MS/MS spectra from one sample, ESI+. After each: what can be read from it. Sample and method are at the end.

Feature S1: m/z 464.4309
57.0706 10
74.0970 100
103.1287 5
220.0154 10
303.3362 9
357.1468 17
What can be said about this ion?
Unknown. RT = 750 s

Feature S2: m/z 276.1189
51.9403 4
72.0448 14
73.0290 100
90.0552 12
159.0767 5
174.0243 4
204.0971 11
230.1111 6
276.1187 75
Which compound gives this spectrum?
Ion formula C10H18N3O6+; adduct and structure open. (p = 0.96). RT = 752 s.
Peaks: 276.1187 C10H18N3O6+ (precursor); 159.0767 C6H11N2O3+; 90.0552 C3H8NO2+; 73.0290 C3H5O2+; 72.0448 C3H6NO+

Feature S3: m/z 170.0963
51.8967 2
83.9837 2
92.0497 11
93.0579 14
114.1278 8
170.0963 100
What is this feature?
Ion formula C12H12N+; adduct and structure open. Class: Benzene and substituted derivatives. (p = 1.00). RT = 763 s.
Peaks: 170.0963 C12H12N+ (precursor); 93.0579 C6H7N+•; 92.0497 C6H6N+ (C6H6 lost)

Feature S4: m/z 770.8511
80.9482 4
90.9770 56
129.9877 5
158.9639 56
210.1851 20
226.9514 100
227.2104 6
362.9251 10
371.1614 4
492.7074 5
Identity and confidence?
No confident match or formula. RT = 800 s

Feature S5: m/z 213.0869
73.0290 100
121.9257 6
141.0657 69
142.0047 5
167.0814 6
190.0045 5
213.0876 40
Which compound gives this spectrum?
C9H13N2O4+; most likely C9H12N2O4 as [M+H]+. No structure assigned. (p = 0.84). RT = 816 s.
Structure candidates for C9H12N2O4 [M+H]+, most likely first: 15% 3-[3-(2-carboxyethyl)imidazol-3-ium-1-yl]propanoic acid, O=C([O-])CC[n+]1ccn(CCC(=O)O)c1; 85% other
Peaks: 213.0876 C9H13N2O4+ (precursor); 167.0814 C8H11N2O2+ (CH2O2 lost); 141.0657 C6H9N2O2+ (C3H4O2 lost); 73.0290 C3H5O2+

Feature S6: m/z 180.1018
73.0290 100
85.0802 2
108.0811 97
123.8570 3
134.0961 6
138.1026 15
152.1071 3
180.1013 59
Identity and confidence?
Ion formula C10H14NO2+; adduct and structure open. (p = 1.00). RT = 834 s.
Peaks: 180.1013 C10H14NO2+ (precursor); 134.0961 C9H12N+ (CH2O2 lost); 108.0811 C7H10N+ (C3H4O2 lost); 73.0290 C3H5O2+

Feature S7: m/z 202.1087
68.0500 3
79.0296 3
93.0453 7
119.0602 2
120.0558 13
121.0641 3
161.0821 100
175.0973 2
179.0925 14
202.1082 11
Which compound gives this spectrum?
Ion formula C10H12N5+; adduct and structure open. (p = 0.99). RT = 843 s.
Peaks: 202.1082 C10H12N5+ (precursor); 161.0821 C8H9N4+ (C2H3N lost); 120.0558 C6H6N3+ (C4H6N2 lost); 93.0453 C5H5N2+

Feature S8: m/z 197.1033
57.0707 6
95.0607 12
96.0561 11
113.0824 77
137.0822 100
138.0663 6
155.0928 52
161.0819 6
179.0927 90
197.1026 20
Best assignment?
C8H13N4O2+; most likely C8H12N4O2 as [M+H]+. No structure assigned. (p = 0.99). RT = 845 s.
Peaks: 197.1026 C8H13N4O2+ (precursor); 179.0927 C8H11N4O+ (H2O lost); 161.0819 C8H9N4+ (2 H2O lost); 155.0928 C6H11N4O+ (C2H2O lost); 138.0663 C6H8N3O+ (C2H5NO lost); 137.0822 C6H9N4+ (C2H4O2 lost); 113.0824 C4H9N4+ (C4H4O2 lost); 96.0561 C4H6N3+; 95.0607 C5H7N2+; 57.0707 C4H9+

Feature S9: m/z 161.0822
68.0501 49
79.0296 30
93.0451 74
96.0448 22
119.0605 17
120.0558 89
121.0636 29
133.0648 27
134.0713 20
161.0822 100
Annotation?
Ion formula C8H9N4+; adduct and structure open. (p = 1.00). RT = 858 s.
Peaks: 161.0822 C8H9N4+ (precursor); 134.0713 C7H8N3+ (HCN lost); 121.0636 C6H7N3+•; 120.0558 C6H6N3+ (C2H3N lost); 119.0605 C7H7N2+ (CH2N2 lost); 93.0451 C5H5N2+ (C3H4N2 lost); 79.0296 C4H3N2+ (C4H6N2 lost); 68.0501 C4H6N+ (C4H3N3 lost)

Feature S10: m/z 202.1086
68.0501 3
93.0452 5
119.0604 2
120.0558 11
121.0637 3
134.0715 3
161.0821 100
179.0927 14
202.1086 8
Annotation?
Ion formula C10H12N5+; adduct and structure open. (p = 0.99). RT = 888 s.
Peaks: 202.1086 C10H12N5+ (precursor); 161.0821 C8H9N4+ (C2H3N lost); 120.0558 C6H6N3+ (C4H6N2 lost); 93.0452 C5H5N2+

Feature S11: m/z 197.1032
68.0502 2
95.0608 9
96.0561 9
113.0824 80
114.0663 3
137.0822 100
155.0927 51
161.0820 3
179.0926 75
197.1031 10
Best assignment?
C8H13N4O2+; most likely C8H12N4O2 as [M+H]+. No structure assigned. (p = 0.99). RT = 888 s.
Peaks: 197.1031 C8H13N4O2+ (precursor); 179.0926 C8H11N4O+ (H2O lost); 155.0927 C6H11N4O+ (C2H2O lost); 137.0822 C6H9N4+ (C2H4O2 lost); 113.0824 C4H9N4+ (C4H4O2 lost); 96.0561 C4H6N3+; 95.0608 C5H7N2+

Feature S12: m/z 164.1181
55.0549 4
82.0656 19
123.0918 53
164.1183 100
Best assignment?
Ion formula C9H14N3+; adduct and structure open. (p = 1.00). RT = 888 s.
Peaks: 164.1183 C9H14N3+ (precursor); 123.0918 C7H11N2+ (C2H3N lost); 82.0656 C5H8N+ (C4H6N2 lost); 55.0549 C4H7+

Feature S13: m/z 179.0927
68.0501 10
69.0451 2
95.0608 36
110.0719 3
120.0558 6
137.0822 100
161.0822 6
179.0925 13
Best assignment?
Ion formula C8H11N4O+; adduct and structure open. (p = 1.00). RT = 909 s.
Peaks: 179.0925 C8H11N4O+ (precursor); 161.0822 C8H9N4+ (H2O lost); 137.0822 C6H9N4+ (C2H2O lost); 120.0558 C6H6N3+ (C2H5NO lost); 95.0608 C5H7N2+ (C3H4N2O lost); 68.0501 C4H6N+

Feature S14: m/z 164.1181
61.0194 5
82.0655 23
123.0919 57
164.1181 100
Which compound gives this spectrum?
Ion formula C9H14N3+; adduct and structure open. (p = 0.99). RT = 921 s.
Peaks: 164.1181 C9H14N3+ (precursor); 123.0919 C7H11N2+ (C2H3N lost); 82.0655 C5H8N+ (C4H6N2 lost)

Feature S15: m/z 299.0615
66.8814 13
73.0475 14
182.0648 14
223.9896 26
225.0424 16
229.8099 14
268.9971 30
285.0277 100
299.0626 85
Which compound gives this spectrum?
Not annotated. RT = 931 s

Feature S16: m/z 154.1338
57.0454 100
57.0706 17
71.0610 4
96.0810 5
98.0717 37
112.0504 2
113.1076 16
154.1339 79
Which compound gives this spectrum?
C8H16N3+; most likely C8H15N3 as [M+H]+. No structure assigned. (p = 0.90). RT = 955 s.
Peaks: 154.1339 C8H16N3+ (precursor); 113.1076 C6H13N2+ (C2H3N lost); 98.0717 C4H8N3+ (C4H8 lost); 96.0810 C6H10N+ (C2H6N2 lost); 57.0706 C4H9+ (C4H7N3 lost); 57.0454 C2H5N2+ (C6H11N lost)

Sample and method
Source given for the study: environmental samples
Instrument: Q Exactive
Sample metadata: setting: shipboard incubation experiment; method: LC-MS/MS positive mode, Q Exactive; material: seawater dissolved organic matter (PPL extract)
Dataset: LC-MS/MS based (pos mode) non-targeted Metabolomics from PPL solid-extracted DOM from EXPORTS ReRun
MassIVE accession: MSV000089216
